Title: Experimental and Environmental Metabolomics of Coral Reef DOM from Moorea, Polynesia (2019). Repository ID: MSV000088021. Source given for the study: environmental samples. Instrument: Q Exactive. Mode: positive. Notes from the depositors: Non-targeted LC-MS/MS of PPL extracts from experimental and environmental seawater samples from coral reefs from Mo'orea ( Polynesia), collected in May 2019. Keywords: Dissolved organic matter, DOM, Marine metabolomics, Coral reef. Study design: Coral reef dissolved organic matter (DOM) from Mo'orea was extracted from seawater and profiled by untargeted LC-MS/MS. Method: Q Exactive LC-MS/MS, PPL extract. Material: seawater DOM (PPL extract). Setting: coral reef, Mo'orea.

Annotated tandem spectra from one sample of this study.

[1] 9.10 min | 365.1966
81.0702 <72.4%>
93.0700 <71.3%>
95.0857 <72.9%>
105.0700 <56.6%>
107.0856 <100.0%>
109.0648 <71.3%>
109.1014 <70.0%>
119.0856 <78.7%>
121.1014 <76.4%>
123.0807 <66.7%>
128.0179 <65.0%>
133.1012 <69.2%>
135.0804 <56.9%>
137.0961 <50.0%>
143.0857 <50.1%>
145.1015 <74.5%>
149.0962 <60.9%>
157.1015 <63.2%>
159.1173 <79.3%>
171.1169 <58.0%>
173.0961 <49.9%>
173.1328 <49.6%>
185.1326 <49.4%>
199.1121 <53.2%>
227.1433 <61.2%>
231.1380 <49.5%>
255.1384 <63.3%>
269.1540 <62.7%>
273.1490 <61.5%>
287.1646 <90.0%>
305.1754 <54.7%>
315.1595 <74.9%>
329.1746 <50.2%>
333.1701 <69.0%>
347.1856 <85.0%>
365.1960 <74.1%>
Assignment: Peaks explained: 287.1646 C18H23O3+, 107.0856 C8H11+. The ion is C20H29O6+. Confidence 1.00.

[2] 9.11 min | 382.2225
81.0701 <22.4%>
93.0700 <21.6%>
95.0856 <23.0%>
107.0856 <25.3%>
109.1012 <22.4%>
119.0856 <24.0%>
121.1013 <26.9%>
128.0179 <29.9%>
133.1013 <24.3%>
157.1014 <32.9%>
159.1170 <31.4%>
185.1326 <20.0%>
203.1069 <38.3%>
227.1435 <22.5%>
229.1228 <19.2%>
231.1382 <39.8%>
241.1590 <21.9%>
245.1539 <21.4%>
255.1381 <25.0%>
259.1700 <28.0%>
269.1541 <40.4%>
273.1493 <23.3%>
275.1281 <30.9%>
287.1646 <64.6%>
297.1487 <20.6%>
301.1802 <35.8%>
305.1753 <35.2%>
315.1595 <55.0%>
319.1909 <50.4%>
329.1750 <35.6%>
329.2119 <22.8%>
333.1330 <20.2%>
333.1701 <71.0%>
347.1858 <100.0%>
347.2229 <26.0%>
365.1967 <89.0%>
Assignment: Peaks explained: 365.1967 C20H29O6+, 347.1858 C20H27O5+. C20H32NO6+; most likely C20H28O6 as [M+NH4]+. No structure assigned. Confidence 0.98.

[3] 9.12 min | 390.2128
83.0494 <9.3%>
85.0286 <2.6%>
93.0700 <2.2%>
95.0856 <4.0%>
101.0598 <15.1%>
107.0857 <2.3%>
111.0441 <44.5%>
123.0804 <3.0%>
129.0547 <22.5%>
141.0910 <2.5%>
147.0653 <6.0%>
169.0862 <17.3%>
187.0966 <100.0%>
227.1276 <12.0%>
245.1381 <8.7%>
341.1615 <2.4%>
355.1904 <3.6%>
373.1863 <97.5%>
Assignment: Fragments: 373.1863 C18H29O8+, 187.0966 C9H15O4+, 111.0441 C6H7O2+. The ion is C18H32NO8+. Likely class: Carboxylic acids and derivatives. Confidence 1.00.

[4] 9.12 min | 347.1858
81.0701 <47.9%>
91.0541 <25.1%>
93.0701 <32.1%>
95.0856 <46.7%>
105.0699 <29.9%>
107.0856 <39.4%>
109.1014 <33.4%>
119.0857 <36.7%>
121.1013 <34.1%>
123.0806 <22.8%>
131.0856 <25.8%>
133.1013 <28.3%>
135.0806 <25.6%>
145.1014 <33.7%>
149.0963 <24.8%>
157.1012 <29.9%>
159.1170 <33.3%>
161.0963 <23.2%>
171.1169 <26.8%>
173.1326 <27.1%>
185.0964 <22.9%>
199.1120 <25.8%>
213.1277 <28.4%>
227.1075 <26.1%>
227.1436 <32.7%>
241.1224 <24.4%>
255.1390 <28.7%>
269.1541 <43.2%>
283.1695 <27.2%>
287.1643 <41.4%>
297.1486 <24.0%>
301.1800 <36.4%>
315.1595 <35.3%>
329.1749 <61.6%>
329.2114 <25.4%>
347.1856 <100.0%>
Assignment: Fragment formulas: 329.1749 C20H25O4+, 287.1643 C18H23O3+, 269.1541 C18H21O2+, 107.0856 C8H11+, 95.0856 C7H11+, 81.0701 C6H9+. The ion is C20H27O5+. Confidence 1.00.

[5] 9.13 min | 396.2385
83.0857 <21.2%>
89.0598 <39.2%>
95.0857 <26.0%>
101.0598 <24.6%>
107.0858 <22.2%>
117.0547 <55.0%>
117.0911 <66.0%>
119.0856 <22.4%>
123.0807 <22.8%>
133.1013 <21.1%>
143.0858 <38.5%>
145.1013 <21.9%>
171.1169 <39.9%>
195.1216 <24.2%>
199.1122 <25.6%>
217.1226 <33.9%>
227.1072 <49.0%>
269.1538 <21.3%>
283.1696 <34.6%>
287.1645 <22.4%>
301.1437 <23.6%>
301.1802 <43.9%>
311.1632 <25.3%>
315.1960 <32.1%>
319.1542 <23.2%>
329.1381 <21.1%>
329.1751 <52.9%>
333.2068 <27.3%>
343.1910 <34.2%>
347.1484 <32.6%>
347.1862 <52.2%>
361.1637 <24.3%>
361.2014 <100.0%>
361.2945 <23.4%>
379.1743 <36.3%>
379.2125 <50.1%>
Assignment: Fragments: 361.2014 C21H29O5+, 117.0911 C6H13O2+, 117.0547 C5H9O3+. C21H34NO6+; most likely C21H30O6 as [M+NH4]+. No structure assigned. Confidence 0.97.

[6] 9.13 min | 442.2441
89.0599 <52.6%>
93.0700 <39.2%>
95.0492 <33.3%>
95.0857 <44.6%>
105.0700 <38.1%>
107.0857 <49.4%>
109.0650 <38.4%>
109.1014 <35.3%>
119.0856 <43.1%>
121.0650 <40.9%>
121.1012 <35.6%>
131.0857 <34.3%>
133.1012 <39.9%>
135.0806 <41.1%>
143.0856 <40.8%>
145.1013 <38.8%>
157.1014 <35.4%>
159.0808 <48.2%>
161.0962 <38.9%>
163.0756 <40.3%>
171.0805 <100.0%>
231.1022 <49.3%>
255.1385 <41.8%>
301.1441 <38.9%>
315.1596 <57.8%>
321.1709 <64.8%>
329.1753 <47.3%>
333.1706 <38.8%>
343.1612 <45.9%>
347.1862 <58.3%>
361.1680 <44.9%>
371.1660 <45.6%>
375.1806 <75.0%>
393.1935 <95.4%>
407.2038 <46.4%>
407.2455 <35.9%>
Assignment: Fragment formulas: 375.1806 C21H27O6+, 321.1709 C18H25O5+, 171.0805 C12H11O+. C22H36NO8+; most likely C22H32O8 as [M+NH4]+. No structure assigned. Confidence 0.95.

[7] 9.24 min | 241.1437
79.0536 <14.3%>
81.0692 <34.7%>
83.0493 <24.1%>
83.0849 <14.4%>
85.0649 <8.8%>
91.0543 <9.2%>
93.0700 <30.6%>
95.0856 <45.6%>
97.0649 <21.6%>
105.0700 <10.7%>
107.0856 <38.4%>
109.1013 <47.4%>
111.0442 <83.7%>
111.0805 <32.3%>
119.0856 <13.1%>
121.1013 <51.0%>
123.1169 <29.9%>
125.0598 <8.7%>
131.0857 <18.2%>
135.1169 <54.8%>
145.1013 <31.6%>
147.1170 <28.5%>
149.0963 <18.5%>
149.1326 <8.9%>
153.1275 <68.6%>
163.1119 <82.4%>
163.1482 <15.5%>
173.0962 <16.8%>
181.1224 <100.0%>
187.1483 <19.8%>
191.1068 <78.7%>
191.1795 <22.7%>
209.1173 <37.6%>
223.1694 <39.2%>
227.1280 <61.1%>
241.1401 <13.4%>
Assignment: Peaks explained: 227.1280 C12H19O4+, 191.1068 C12H15O2+, 181.1224 C11H17O2+, 163.1119 C11H15O+, 153.1275 C10H17O+, 111.0442 C6H7O2+. The ion is C13H21O4+. Confidence 0.99.

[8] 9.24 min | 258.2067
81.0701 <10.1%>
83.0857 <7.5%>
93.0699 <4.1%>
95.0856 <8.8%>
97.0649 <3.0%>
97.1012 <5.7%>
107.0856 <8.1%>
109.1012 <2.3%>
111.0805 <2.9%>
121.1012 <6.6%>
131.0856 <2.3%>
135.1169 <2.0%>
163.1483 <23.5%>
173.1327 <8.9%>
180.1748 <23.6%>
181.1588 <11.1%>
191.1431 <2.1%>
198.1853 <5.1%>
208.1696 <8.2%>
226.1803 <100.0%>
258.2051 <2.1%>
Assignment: Assigned ions: 226.1803 C13H24NO2+, 180.1748 C12H22N+, 163.1483 C12H19+. The ion is C14H28NO3+. Confidence 1.00.

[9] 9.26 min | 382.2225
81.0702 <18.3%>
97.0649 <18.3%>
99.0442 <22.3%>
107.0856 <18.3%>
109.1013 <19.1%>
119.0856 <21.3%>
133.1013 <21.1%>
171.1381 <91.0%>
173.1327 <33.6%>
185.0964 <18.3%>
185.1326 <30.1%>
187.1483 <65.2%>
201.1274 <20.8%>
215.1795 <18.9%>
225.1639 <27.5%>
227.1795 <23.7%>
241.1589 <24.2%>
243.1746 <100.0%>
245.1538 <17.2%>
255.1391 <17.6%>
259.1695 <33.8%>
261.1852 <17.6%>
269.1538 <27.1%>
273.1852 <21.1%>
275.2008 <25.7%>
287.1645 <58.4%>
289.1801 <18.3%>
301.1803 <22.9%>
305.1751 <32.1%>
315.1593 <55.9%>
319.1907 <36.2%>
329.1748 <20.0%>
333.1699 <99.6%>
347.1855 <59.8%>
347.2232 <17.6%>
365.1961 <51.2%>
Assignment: Peaks explained: 333.1699 C19H25O5+, 243.1746 C17H23O+, 187.1483 C14H19+, 171.1381 C10H19O2+. C20H32NO6+; most likely C20H28O6 as [M+NH4]+. No structure assigned. Confidence 0.98.

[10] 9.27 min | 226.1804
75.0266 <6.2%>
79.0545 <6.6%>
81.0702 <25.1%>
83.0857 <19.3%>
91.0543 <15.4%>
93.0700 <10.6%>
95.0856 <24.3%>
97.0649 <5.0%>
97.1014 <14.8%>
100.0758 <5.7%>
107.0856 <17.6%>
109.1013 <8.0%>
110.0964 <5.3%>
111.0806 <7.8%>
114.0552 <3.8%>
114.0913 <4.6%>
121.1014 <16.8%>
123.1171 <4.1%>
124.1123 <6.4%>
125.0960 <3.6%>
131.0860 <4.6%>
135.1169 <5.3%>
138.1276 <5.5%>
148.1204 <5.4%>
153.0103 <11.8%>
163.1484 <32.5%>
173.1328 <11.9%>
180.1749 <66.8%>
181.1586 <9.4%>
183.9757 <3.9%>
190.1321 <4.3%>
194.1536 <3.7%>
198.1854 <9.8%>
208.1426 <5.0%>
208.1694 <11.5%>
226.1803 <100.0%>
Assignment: Fragments: 180.1749 C12H22N+, 163.1484 C12H19+. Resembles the [M+H-H2O]+ spectrum of Brassylic acid (O=C(O)CCCCCCCCCCCC(=O)O, m/z 227.1642); the precursor differs by +HN -O. 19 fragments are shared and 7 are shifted. Ion formula C13H24NO2+. The link is tentative. Possibly an in-source product of 8.

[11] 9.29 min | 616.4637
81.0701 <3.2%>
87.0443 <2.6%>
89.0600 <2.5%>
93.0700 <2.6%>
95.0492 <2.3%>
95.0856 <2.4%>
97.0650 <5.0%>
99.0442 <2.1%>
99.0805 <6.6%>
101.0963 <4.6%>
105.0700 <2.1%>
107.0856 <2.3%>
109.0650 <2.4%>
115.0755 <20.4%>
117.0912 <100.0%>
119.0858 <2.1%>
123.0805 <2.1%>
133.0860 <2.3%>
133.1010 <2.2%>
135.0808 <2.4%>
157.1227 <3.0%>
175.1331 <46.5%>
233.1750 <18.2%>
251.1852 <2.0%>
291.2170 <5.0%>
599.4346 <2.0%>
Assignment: Assigned ions: 233.1750 C12H25O4+, 175.1331 C9H19O3+, 117.0912 C6H13O2+, 115.0755 C6H11O2+. [M+NH4]+ of C30H62O11: PPG (10), CC(O)COC(C)COC(C)COC(C)COC(C)COC(C)COC(C)COC(C)COC(C)COC(C)CO, or an isomer much like it. Likely class: Organooxygen compounds. Confidence 0.93.
Possible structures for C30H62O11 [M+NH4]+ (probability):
PPG (10), CC(O)COC(C)COC(C)COC(C)COC(C)COC(C)COC(C)COC(C)COC(C)COC(C)CO, p=0.47
CC(O)COC(C)COC(C)COC(C)COC(C)COCC(C)OCC(C)OCC(C)OCC(C)OCC(C)O, p=0.10
something else, p=0.43

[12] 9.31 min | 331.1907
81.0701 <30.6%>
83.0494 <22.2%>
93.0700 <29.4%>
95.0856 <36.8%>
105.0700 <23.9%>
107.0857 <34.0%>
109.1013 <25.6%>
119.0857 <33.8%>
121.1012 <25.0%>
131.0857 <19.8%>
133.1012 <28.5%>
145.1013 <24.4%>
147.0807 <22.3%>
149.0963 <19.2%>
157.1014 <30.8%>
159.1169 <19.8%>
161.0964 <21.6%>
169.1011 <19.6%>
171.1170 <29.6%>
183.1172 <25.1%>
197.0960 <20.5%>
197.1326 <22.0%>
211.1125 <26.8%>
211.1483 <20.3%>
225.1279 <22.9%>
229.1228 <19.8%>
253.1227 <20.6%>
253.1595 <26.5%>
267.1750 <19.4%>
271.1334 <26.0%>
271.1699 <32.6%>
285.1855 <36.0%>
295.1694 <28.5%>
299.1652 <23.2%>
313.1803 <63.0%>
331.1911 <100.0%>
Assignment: Assigned ions: 313.1803 C20H25O3+, 95.0856 C7H11+. The ion is C20H27O4+. Confidence 1.00.

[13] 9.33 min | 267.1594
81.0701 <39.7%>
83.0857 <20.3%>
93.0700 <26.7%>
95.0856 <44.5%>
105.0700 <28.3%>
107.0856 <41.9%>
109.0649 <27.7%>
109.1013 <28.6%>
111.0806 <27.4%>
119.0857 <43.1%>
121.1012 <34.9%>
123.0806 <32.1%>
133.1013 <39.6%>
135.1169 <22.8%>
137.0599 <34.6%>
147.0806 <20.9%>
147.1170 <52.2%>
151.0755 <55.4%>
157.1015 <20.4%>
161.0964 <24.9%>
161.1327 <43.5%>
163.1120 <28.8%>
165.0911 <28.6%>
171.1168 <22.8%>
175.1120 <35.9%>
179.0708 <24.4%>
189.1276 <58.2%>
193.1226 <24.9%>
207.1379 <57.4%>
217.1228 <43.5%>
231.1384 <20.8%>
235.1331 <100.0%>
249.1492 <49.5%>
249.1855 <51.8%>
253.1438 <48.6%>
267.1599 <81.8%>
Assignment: Assigned ions: 249.1492 C15H21O3+, 235.1331 C14H19O3+, 207.1379 C13H19O2+, 189.1276 C13H17O+, 151.0755 C9H11O2+, 147.1170 C11H15+. The ion is C15H23O4+. Confidence 1.00.

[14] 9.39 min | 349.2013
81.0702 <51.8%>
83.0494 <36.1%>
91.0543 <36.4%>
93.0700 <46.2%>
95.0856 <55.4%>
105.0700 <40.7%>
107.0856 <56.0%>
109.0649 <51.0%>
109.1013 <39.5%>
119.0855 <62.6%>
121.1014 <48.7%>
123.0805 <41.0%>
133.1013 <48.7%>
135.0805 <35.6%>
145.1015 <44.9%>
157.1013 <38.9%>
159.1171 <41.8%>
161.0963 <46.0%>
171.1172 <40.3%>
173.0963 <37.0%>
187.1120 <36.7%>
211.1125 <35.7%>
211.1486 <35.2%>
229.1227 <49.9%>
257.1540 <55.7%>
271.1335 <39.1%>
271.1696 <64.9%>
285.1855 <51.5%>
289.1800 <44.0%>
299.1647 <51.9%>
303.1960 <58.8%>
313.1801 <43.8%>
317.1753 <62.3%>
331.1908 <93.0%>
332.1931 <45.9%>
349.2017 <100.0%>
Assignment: Fragment formulas: 331.1908 C20H27O4+, 271.1696 C18H23O2+. The ion is C20H29O5+. Confidence 1.00.

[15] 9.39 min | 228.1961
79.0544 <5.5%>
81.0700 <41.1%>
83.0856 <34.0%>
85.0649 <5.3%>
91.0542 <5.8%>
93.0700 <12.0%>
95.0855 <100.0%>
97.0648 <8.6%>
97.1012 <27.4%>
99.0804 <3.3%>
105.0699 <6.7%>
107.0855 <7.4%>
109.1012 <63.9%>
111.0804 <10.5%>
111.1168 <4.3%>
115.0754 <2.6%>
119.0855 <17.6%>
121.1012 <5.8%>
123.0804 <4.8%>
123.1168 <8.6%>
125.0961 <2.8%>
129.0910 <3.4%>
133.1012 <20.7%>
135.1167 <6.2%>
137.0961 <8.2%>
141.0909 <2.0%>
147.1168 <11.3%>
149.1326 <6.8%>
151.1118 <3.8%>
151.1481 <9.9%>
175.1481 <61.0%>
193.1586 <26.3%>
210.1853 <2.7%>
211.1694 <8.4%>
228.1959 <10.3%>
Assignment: Main product ions: 175.1481 C13H19+, 109.1012 C8H13+, 95.0855 C7H11+. The ion is C13H26NO2+. Confidence 1.00.

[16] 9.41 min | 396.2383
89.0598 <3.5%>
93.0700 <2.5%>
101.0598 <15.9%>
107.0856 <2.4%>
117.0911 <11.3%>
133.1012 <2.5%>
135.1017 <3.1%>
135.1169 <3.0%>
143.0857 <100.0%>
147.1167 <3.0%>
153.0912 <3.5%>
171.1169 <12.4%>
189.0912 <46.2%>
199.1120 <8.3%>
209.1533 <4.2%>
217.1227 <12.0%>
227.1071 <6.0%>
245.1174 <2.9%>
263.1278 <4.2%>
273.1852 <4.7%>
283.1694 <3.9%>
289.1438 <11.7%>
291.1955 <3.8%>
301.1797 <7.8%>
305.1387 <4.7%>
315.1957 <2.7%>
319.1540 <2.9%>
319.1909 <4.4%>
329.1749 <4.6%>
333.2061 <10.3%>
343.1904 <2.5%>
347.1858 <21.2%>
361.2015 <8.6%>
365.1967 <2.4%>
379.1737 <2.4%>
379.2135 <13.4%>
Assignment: Assigned ions: 189.0912 C12H13O2+, 143.0857 C11H11+. C21H34NO6+; most likely C21H30O6 as [M+NH4]+. No structure assigned. Confidence 0.83.

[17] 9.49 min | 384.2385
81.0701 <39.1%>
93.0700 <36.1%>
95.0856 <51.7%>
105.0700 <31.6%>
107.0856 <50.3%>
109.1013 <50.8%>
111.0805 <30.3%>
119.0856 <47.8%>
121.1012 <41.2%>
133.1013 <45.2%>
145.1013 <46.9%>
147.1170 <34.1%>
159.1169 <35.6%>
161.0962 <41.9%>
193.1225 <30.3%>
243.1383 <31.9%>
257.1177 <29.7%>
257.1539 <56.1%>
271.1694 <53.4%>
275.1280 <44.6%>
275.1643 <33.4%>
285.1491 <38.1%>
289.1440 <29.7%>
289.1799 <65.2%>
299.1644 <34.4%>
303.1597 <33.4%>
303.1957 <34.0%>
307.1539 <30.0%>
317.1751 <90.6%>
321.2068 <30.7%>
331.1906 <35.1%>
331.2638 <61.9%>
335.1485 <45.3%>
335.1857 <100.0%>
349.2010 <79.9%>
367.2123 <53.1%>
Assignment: Assigned ions: 349.2010 C20H29O5+, 335.1857 C19H27O5+, 317.1751 C19H25O4+, 289.1799 C18H25O3+. C20H34NO6+; most likely C20H30O6 as [M+NH4]+. No structure assigned. Confidence 0.98.

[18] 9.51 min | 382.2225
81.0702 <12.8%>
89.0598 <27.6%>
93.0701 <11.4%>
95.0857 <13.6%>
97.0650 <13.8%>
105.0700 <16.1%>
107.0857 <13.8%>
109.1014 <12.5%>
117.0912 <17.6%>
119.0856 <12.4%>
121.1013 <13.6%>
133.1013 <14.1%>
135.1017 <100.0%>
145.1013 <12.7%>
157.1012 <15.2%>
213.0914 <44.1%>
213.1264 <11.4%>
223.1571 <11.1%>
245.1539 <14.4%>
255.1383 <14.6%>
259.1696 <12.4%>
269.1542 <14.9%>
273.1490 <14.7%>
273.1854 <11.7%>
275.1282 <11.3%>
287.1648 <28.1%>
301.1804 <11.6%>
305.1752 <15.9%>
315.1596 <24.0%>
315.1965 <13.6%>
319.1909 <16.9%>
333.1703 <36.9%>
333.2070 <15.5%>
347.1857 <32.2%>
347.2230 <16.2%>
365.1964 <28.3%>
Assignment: Main product ions: 333.1703 C19H25O5+, 135.1017 C6H15O3+. C20H32NO6+; most likely C20H28O6 as [M+NH4]+. No structure assigned. Confidence 0.98.
Possible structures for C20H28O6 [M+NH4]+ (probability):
Penioxalicin, C=C1CC2OC(=O)C(C)C2C(C)(CC(=O)O)C1CCC(C)=C(C)C(=O)O, p=0.06
COC(=O)C1(C)CCCC2(C)C(CCC3=CC(=O)OC3)OC(=O)CCC12, p=0.04
COC(=O)C12CC3(C)CC(C(=O)OC)(C1)CC(C(C)=C(C)C(=O)O)(C3)C2, p=0.04
CC1CC2OC(=O)C3(C)C(=O)CCC(C)(C23)C12CCC1(COC(O)C1)O2, p=0.04
COC1CC2(CCC3(CCC4OC(=O)C5(C)CCCC3(C)C45)O2)C(=O)O1, p=0.04
something else, p=0.78
